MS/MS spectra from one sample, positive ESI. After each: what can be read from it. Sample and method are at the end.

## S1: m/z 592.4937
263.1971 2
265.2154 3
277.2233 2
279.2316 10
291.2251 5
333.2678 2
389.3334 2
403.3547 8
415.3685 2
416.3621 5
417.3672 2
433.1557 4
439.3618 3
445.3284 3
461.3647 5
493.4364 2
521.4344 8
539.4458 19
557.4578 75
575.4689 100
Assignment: Likely formula C36H62O5 ([M+NH4]+, ion C36H66NO5+). Confidence 0.91. tR 3.0 min.
Assigned peaks: 279.2316: C18H31O2+; 403.3547: C27H47O2+; 461.3647: C29H49O4+; 521.4344: C36H57O2+; 539.4458: C36H59O3+; 557.4578: C36H61O4+; 575.4689: C36H63O5+

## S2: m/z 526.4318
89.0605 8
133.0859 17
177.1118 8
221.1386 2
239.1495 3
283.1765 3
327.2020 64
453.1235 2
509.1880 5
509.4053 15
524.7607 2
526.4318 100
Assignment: Likely formula C27H56O8 ([M+NH4]+, ion C27H60NO8+). Class: Organooxygen compounds. Confidence 0.92. tR 2.0 min.
Assigned peaks: 283.1765: C12H27O7+; 327.2020: C14H31O8+; 509.4053: C27H57O8+; 526.4318: C27H60NO8+ (precursor)

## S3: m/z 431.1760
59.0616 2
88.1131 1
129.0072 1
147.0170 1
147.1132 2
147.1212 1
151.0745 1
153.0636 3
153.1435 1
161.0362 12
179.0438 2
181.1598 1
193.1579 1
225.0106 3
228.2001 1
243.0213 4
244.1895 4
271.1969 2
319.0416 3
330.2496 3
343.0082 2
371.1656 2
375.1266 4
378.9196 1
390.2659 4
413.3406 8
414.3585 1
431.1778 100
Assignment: No annotation. tR 3.3 min.

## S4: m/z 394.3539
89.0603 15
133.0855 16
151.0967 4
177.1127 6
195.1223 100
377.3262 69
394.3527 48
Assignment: Likely formula C21H44O5 ([M+NH4]+, ion C21H48NO5+). Class: Organooxygen compounds. Confidence 0.95. tR 2.1 min.
Assigned peaks: 195.1223: C8H19O5+; 377.3262: C21H45O5+; 394.3527: C21H48NO5+ (precursor)
Structure candidates for C21H44O5 [M+NH4]+, most likely first: 0.26 2-[2-[2-(2-tridecoxyethoxy)ethoxy]ethoxy]ethanol, CCCCCCCCCCCCCOCCOCCOCCOCCO; 0.03 2-[2-[2-[2-(11-methyldodecoxy)ethoxy]ethoxy]ethoxy]ethanol, CC(C)CCCCCCCCCCOCCOCCOCCOCCO; 0.71 not listed

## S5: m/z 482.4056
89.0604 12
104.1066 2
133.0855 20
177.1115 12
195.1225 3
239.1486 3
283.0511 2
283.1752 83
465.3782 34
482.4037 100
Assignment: Likely formula C25H52O7 ([M+NH4]+, ion C25H56NO7+). Class: Organooxygen compounds. Confidence 0.94. tR 2.1 min.
Assigned peaks: 239.1486: C10H23O6+; 283.1752: C12H27O7+; 465.3782: C25H53O7+; 482.4037: C25H56NO7+ (precursor)
Structure candidates for C25H52O7 [M+NH4]+, most likely first: 0.22 CCCCCCCCCCCCCOCCOCCOCCOCCOCCOCCO; 0.10 CCCCCCCCCCCC(C)OCCOCCOCCOCCOCCOCCO (in silico); 0.68 not listed

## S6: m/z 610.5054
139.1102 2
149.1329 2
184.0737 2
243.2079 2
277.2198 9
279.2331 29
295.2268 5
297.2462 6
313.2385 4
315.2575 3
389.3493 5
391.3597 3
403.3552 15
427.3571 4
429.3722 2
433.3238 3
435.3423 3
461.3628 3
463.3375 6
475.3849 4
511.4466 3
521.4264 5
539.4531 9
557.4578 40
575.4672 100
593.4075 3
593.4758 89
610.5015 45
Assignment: Likely formula C36H64O6 ([M+NH4]+, ion C36H68NO6+). Confidence 0.97. tR 2.3 min.
Assigned peaks: 279.2331: C18H31O2+; 295.2268: C18H31O3+; 403.3552: C27H47O2+; 557.4578: C36H61O4+; 575.4672: C36H63O5+; 593.4758: C36H65O6+; 610.5015: C36H68NO6+ (precursor)

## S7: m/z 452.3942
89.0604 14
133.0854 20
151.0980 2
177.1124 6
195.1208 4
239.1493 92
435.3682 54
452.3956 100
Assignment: Likely formula C24H50O6 ([M+NH4]+, ion C24H54NO6+). Class: Organooxygen compounds. Confidence 0.98. tR 2.6 min.
Assigned peaks: 239.1493: C10H23O6+; 435.3682: C24H51O6+; 452.3956: C24H54NO6+ (precursor)
Structure candidates for C24H50O6 [M+NH4]+, most likely first: 0.43 CCCCCCCCCCCCCCOCCOCCOCCOCCOCCO; 0.05 CCCCCCCCCCCCC(C)OCCOCCOCCOCCOCCO (in silico); 0.52 not listed

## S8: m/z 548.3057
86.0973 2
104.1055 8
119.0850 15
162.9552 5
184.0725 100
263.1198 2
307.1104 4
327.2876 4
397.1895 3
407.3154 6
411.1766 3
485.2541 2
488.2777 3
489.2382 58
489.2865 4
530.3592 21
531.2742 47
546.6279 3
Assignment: No annotation. tR 1.9 min.

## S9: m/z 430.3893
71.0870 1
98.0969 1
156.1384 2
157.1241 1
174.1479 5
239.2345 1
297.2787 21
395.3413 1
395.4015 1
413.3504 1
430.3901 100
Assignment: Likely formula C25H51NO4 ([M+H]+, ion C25H52NO4+). Class: Fatty Acyls. Confidence 0.95. tR 4.1 min.
Assigned peaks: 156.1384: C9H18NO+; 174.1479: C9H20NO2+; 297.2787: C19H37O2+; 430.3901: C25H52NO4+ (precursor)
Structure candidates for C25H51NO4 [M+H]+, most likely first: 0.17 CCCCCCCCCCCCCCCC(=O)OC(C)CN(CC(C)O)CC(C)O (in silico); 0.83 not listed

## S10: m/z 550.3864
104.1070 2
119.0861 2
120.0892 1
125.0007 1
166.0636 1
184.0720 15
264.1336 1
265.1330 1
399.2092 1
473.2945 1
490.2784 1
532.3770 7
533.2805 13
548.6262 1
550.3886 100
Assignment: Level 3: LPC 20:1 | C28H56NO7P | [M+H]+. The chain is known only by its carbons and double bonds. tR 2.7 min.
Assigned peaks: 104.1070: C5H14NO+; 119.0861: C9H11+; 184.0720: C5H15NO4P+; 532.3770: C28H55NO6P+; 550.3886: C28H57NO7P+ (precursor)

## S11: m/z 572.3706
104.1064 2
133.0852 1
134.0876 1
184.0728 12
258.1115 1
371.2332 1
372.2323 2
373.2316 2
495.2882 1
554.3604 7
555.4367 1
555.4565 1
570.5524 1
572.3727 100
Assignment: [M+H]+ of LPC 22:4, C30H54NO7P (rule-based lipid annotation). tR 1.9 min.
Assigned peaks: 104.1064: C5H14NO+; 184.0728: C5H15NO4P+; 371.2332: C20H36O4P+; 495.2882: C27H44O6P+; 554.3604: C30H53NO6P+; 572.3727: C30H55NO7P+ (precursor)

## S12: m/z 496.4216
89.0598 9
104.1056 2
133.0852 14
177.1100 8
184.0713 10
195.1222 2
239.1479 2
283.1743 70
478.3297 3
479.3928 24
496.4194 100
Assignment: Likely formula C26H54O7 ([M+NH4]+, ion C26H58NO7+). Class: Organooxygen compounds. Confidence 0.98. tR 2.5 min.
Assigned peaks: 283.1743: C12H27O7+; 479.3928: C26H55O7+; 496.4194: C26H58NO7+ (precursor)
Structure candidates for C26H54O7 [M+NH4]+, most likely first: 0.48 3,6,9,12,15,18-Hexaoxadotriacontan-1-ol, CCCCCCCCCCCCCCOCCOCCOCCOCCOCCOCCO; 0.05 CCCCCCCCCCCCC(C)OCCOCCOCCOCCOCCOCCO (in silico); 0.47 not listed

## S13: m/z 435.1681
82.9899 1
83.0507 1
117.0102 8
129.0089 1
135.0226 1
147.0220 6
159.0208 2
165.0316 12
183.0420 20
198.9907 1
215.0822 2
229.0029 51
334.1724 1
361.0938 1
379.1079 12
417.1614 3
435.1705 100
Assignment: Likely formula C19H32O7P2 ([M+H]+, ion C19H33O7P2+). Confidence 0.95. tR 1.9 min.
Assigned peaks: 159.0208: C6H8O3P+; 165.0316: C5H10O4P+; 379.1079: C15H25O7P2+; 417.1614: C19H31O6P2+; 435.1705: C19H33O7P2+ (precursor)
Structure candidates for C19H32O7P2 [M+H]+, most likely first: 0.20 CC(C)(C)c1ccc(OP2OCC(CO)(COP(O)O)CO2)c(C(C)(C)C)c1 (in silico); 0.80 not listed

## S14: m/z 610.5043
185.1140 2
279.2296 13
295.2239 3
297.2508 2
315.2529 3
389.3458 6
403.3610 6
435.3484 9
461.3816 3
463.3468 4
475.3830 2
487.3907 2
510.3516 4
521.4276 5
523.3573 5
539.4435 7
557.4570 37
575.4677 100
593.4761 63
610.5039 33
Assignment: Likely formula C36H64O6 ([M+NH4]+, ion C36H68NO6+). Confidence 0.97. tR 2.0 min.
Assigned peaks: 279.2296: C18H31O2+; 435.3484: C27H47O4+; 539.4435: C36H59O3+; 557.4570: C36H61O4+; 575.4677: C36H63O5+; 593.4761: C36H65O6+; 610.5039: C36H68NO6+ (precursor)

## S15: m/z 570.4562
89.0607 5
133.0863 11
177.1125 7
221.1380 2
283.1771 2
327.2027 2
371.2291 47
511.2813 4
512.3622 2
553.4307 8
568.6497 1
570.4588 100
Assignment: Likely formula C29H60O9 ([M+NH4]+, ion C29H64NO9+). Class: Organooxygen compounds. Confidence 0.96. tR 1.9 min.
Assigned peaks: 89.0607: C4H9O2+; 133.0863: C6H13O3+; 177.1125: C8H17O4+; 327.2027: C14H31O8+; 371.2291: C16H35O9+; 553.4307: C29H61O9+; 570.4588: C29H64NO9+ (precursor)
Structure candidates for C29H60O9 [M+NH4]+, most likely first: 0.23 CCCCCCCCCCCC(C)OCCOCCOCCOCCOCCOCCOCCOCCO; 0.06 CCCCCCCCCCCCCOCCOCCOCCOCCOCCOCCOCCOCCO; 0.03 CCCCCCC(CCCCCC)OCCOCCOCCOCCOCCOCCOCCOCCO (in silico); 0.68 not listed

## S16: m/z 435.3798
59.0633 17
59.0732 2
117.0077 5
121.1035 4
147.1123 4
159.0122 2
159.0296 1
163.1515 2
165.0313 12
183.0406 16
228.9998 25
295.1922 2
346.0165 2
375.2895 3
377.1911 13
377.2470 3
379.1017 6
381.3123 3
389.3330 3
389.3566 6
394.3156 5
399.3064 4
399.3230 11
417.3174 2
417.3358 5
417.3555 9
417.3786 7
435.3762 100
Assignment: Unassigned. tR 2.3 min.

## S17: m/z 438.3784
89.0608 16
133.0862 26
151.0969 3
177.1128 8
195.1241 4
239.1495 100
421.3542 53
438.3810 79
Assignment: Likely formula C23H48O6 ([M+NH4]+, ion C23H52NO6+). Class: Organooxygen compounds. Confidence 0.98. tR 2.2 min.
Assigned peaks: 239.1495: C10H23O6+; 421.3542: C23H49O6+; 438.3810: C23H52NO6+ (precursor)
Structure candidates for C23H48O6 [M+NH4]+, most likely first: 0.20 2-[2-[2-[2-(2-tridecoxyethoxy)ethoxy]ethoxy]ethoxy]ethanol, CCCCCCCCCCCCCOCCOCCOCCOCCOCCO; 0.08 CCCCCCCCCCCC(C)OCCOCCOCCOCCOCCO (in silico); 0.03 CC(C)CC(C)CCCC(C)CCOCCOCCOCCOCCOCCO; 0.69 not listed

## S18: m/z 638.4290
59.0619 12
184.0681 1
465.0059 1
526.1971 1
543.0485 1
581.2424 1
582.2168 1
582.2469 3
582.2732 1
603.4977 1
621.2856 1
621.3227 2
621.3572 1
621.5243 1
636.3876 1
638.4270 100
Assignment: Unknown. tR 3.2 min.

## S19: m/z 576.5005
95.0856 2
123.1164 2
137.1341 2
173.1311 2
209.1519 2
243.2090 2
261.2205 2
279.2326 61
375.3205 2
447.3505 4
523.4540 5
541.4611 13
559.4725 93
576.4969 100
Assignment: Likely formula C36H62O4 ([M+NH4]+, ion C36H66NO4+). Class: Fatty Acyls. Confidence 0.98. tR 4.1 min.
Assigned peaks: 279.2326: C18H31O2+; 523.4540: C36H59O2+; 541.4611: C36H61O3+; 559.4725: C36H63O4+; 576.4969: C36H66NO4+ (precursor)

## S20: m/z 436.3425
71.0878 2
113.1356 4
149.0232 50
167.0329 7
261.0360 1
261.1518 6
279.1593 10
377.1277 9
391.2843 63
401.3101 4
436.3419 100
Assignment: Likely formula C26H42O4 ([M+NH4]+, ion C26H46NO4+). Class: Benzene and substituted derivatives. Confidence 0.94. tR 3.9 min.
Assigned peaks: 149.0232: C8H5O3+; 167.0329: C8H7O4+; 279.1593: C16H23O4+; 391.2843: C24H39O4+; 436.3419: C26H46NO4+ (precursor)

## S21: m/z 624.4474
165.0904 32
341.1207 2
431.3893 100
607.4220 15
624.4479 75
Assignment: Likely formula C35H58O8 ([M+NH4]+, ion C35H62NO8+). Class: Prenol lipids. Confidence 1.00. tR 3.2 min.
Assigned peaks: 165.0904: C10H13O2+; 431.3893: C29H51O2+; 607.4220: C35H59O8+; 624.4479: C35H62NO8+ (precursor)
Structure candidates for C35H58O8 [M+NH4]+, most likely first: 0.23 Cc1c(C)c2c(c(C)c1OC1OC(C(=O)O)C(O)C(O)C1O)CCC(C)(CCCC(C)CCCC(C)CCCC(C)C)O2 (in silico); 0.77 not listed

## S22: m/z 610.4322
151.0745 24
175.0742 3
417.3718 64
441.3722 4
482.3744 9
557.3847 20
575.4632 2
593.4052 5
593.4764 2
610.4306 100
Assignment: Likely formula C34H56O8 ([M+NH4]+, ion C34H60NO8+). Confidence 1.00. tR 3.0 min.
Assigned peaks: 151.0745: C9H11O2+; 175.0742: C11H11O2+; 417.3718: C28H49O2+; 441.3722: C30H49O2+; 482.3744: C32H50O3+•; 557.3847: C34H53O6+; 593.4052: C34H57O8+; 610.4306: C34H60NO8+ (precursor)
Structure candidates for C34H56O8 [M+NH4]+, most likely first: 0.19 Cc1c(OC2OC(C(=O)O)C(O)C(O)C2O)cc2c(c1C)OC(C)(CCCC(C)CCCC(C)CCCC(C)C)CC2 (in silico); 0.81 not listed

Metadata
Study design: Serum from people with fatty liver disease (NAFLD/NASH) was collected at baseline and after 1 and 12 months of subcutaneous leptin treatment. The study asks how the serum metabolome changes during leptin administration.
Sample: method: positive mode QTOF; run type: pooled QC
Data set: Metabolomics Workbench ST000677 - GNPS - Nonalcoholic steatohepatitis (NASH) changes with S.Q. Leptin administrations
Tags: Metabolomics Workbench, ST000677, MS analysis
